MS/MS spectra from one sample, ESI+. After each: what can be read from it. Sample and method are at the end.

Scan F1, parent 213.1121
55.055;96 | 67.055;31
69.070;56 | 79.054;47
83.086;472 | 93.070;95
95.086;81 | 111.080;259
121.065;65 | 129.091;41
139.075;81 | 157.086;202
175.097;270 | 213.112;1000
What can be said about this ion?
Ion formula C11H17O4+; adduct and structure open. Retention time: 126 s.
Assigned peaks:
m/z 55.055 C4H7+ (C7H10O4 lost)
m/z 67.055 C5H7+ (C6H10O4 lost)
m/z 69.070 C5H9+ (C6H8O4 lost)
m/z 79.054 C6H7+ (C5H10O4 lost)
m/z 83.086 C6H11+ (C5H6O4 lost)
m/z 93.070 C7H9+ (C4H8O4 lost)
m/z 95.086 C7H11+ (C4H6O4 lost)
m/z 111.080 C7H11O+ (C4H6O3 lost)
m/z 121.065 C8H9O+ (C3H8O3 lost)
m/z 129.091 C7H13O2+ (C4H4O2 lost)
m/z 139.075 C8H11O2+ (C3H6O2 lost)
m/z 157.086 C8H13O3+ (C3H4O lost)
m/z 175.097 C8H15O4+ (C3H2 lost)
m/z 213.112 C11H17O4+ (precursor)

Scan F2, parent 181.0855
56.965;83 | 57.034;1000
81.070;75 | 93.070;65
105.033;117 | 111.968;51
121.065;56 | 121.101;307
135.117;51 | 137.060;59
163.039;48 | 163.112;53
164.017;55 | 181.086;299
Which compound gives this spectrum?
Ion formula C10H13O3+; adduct and structure open. Retention time: 133 s.
Assigned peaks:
m/z 57.034 C3H5O+ (C7H8O2 lost)
m/z 81.070 C6H9+ (C4H4O3 lost)
m/z 93.070 C7H9+ (C3H4O3 lost)
m/z 105.033 C7H5O+ (C3H8O2 lost)
m/z 121.065 C8H9O+ (C2H4O2 lost)
m/z 137.060 C8H9O2+ (C2H4O lost)
m/z 181.086 C10H13O3+ (precursor)

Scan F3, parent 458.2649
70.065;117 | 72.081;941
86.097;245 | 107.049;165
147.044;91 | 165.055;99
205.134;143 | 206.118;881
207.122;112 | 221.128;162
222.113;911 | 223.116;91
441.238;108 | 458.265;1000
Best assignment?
Likely formula C25H35N3O5 ([M+H]+, ion C25H36N3O5+). Likely class: Phenols. Retention time: 126 s.
Assigned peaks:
m/z 70.065 C4H8N+
m/z 72.081 C4H10N+
m/z 86.097 C5H12N+
m/z 107.049 C7H7O+
m/z 147.044 C9H7O2+
m/z 165.055 C9H9O3+
m/z 205.134 C12H17N2O+
m/z 206.118 C12H16NO2+
m/z 221.128 C12H17N2O2+
m/z 222.113 C12H16NO3+
m/z 441.238 C25H33N2O5+ (NH3 lost)
m/z 458.265 C25H36N3O5+ (precursor)
Candidates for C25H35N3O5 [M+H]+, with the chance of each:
10% NCCCCN(CCCNC(=O)CCc1ccc(O)cc1)C(=O)CCc1ccc(O)c(O)c1 (in silico)
6% NCCCCN(CCCNC(=O)CCc1ccc(O)c(O)c1)C(=O)CCc1ccc(O)cc1 (in silico)
84% other

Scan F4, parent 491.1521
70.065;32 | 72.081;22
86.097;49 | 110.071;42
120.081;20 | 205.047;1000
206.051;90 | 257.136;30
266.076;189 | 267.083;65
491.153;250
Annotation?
Likely formula C22H28O11 ([M+Na]+, ion C22H28NaO11+). Retention time: 128 s.
Assigned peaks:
m/z 205.047 C9H10NaO4+
m/z 266.076 C11H15NaO6+•
m/z 267.083 C11H16NaO6+
m/z 491.153 C22H28NaO11+ (precursor)
Candidates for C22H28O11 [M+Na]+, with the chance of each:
19% COc1cc(C(=O)C(CO)Oc2c(OC)cc(C(O)C(O)CO)cc2OC)cc(OC)c1O (in silico)
81% other

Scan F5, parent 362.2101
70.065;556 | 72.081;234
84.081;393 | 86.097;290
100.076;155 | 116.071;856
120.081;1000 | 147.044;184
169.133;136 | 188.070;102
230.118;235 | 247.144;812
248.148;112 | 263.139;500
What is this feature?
Likely formula C19H27N3O4 ([M+H]+, ion C19H28N3O4+). Likely class: Carboxylic acids and derivatives. Retention time: 132 s.
Assigned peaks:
m/z 70.065 C4H8N+
m/z 72.081 C4H10N+
m/z 84.081 C5H10N+
m/z 86.097 C5H12N+
m/z 100.076 C5H10NO+
m/z 116.071 C5H10NO2+
m/z 120.081 C8H10N+
m/z 147.044 C9H7O2+
m/z 169.133 C9H17N2O+ (C10H11NO3 lost)
m/z 188.070 C11H10NO2+ (C8H18N2O2 lost)
m/z 230.118 C14H16NO2+ (C5H12N2O2 lost)
m/z 247.144 C14H19N2O2+ (C5H9NO2 lost)
m/z 263.139 C14H19N2O3+ (C5H9NO lost)
Candidates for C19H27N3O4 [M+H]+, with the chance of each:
17% NCCCCC(=O)NC(Cc1ccccc1)C(=O)N1CCCC1C(=O)O (in silico)
4% Val-Phe-Pro, CC(C)C(N)C(=O)NC(Cc1ccccc1)C(=O)N1CCCC1C(=O)O
79% other

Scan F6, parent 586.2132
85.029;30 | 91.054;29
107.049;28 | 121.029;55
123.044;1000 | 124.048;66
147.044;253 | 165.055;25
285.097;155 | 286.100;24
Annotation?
Likely formula C26H32O14 ([M+NH4]+, ion C26H36NO14+). Retention time: 127 s.
Assigned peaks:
m/z 121.029 C7H5O2+
m/z 123.044 C7H7O2+
m/z 147.044 C9H7O2+
m/z 285.097 C13H17O7+

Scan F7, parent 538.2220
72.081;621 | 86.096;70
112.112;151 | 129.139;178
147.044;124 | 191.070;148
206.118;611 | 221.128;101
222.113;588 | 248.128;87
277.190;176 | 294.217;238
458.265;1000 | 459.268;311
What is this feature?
Likely formula C25H35N3O8S ([M+H]+, ion C25H36N3O8S+). Retention time: 126 s.
Assigned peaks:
m/z 72.081 C4H10N+
m/z 86.096 C5H12N+
m/z 112.112 C7H14N+
m/z 129.139 C7H17N2+
m/z 147.044 C9H7O2+
m/z 191.070 C11H11O3+
m/z 206.118 C12H16NO2+
m/z 221.128 C12H17N2O2+
m/z 222.113 C12H16NO3+
m/z 248.128 C14H18NO3+
m/z 277.190 C16H25N2O2+
m/z 294.217 C16H28N3O2+
m/z 458.265 C25H36N3O5+ (SO3 lost)

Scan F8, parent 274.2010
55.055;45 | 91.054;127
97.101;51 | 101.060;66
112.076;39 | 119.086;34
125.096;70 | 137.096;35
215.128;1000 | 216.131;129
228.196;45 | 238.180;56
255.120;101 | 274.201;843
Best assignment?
Likely formula C14H28NO4 ([M]+, ion C14H28NO4+). Retention time: 133 s.
Assigned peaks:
m/z 55.055 C4H7+
m/z 91.054 C7H7+ (C7H21NO4 lost)
m/z 97.101 C7H13+ (C7H15NO4 lost)
m/z 101.060 C5H9O2+ (C9H19NO2 lost)
m/z 125.096 C8H13O+ (C6H15NO3 lost)
m/z 215.128 C11H19O4+ (C3H9N lost)
m/z 228.196 C13H26NO2+ (CH2O2 lost)
m/z 238.180 C14H24NO2+ (2 H2O lost)
m/z 274.201 C14H28NO4+ (precursor)
Candidates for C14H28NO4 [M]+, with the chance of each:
21% 2-(8-carboxyoctanoyloxy)ethyl-trimethylazanium, C[N+](C)(C)CCOC(=O)CCCCCCCC(=O)O (in silico)
79% other

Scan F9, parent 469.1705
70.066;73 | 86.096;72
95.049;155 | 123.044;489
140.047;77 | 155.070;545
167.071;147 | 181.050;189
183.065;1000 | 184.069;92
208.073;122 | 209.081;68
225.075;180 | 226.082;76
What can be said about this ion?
Likely formula C22H28O11 ([M+H]+, ion C22H29O11+). Retention time: 128 s.
Assigned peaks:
m/z 95.049 C6H7O+
m/z 123.044 C7H7O2+
m/z 155.070 C8H11O3+
m/z 167.071 C9H11O3+
m/z 181.050 C9H9O4+
m/z 183.065 C9H11O4+
m/z 208.073 C11H12O4+•
m/z 209.081 C11H13O4+
m/z 225.075 C11H13O5+
Candidates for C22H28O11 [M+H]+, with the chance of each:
13% COc1cc(C(=O)C(CO)Oc2c(OC)cc(C(O)C(O)CO)cc2OC)cc(OC)c1O (in silico)
87% other

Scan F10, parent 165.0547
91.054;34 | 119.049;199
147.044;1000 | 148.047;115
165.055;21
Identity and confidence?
p-coumaric acid, C9H8O3, [M+H]+, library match (level 2). SMILES O=C(O)C=Cc1ccc(O)cc1 A positional isomer or stereoisomer could give the same spectrum. Class: Phenylpropanoids and polyketides / Cinnamic acids and derivatives. Retention time: 132 s.
Assigned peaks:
m/z 91.054 C7H7+ benzyl/tropylium
m/z 119.049 C8H7O+ (CH2O2 lost)
m/z 147.044 C9H7O2+ coumaroyl acylium
m/z 165.055 C9H9O3+ (precursor)

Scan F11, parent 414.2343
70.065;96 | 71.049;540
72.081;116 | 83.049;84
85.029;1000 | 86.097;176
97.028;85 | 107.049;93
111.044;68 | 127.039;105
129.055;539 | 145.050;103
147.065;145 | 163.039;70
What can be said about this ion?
Likely formula C17H32O10 ([M+NH4]+, ion C17H36NO10+). Likely class: Fatty Acyls. Retention time: 131 s.
Assigned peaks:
m/z 71.049 C4H7O+
m/z 83.049 C5H7O+
m/z 85.029 C4H5O2+
m/z 97.028 C5H5O2+
m/z 107.049 C7H7O+
m/z 111.044 C6H7O2+
m/z 127.039 C6H7O3+
m/z 129.055 C6H9O3+
m/z 145.050 C6H9O4+
m/z 147.065 C6H11O4+
m/z 163.039 C9H7O3+

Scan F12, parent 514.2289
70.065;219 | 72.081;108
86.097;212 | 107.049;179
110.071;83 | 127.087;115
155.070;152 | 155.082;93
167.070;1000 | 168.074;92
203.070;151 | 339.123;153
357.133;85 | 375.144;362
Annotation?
Ion formula C24H36NO11+; adduct and structure open. Retention time: 130 s.
Assigned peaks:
m/z 107.049 C7H7O+
m/z 155.070 C8H11O3+
m/z 167.070 C9H11O3+
m/z 203.070 C12H11O3+

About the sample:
Sample origin: Mus musculus
MS platform: Q Exactive
Preparation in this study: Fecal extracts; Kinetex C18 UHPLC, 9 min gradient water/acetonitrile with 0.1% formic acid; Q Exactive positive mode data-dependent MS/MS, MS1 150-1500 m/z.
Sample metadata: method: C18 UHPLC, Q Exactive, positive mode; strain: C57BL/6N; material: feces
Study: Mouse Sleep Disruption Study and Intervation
Tags: Sleep Disruption
Repository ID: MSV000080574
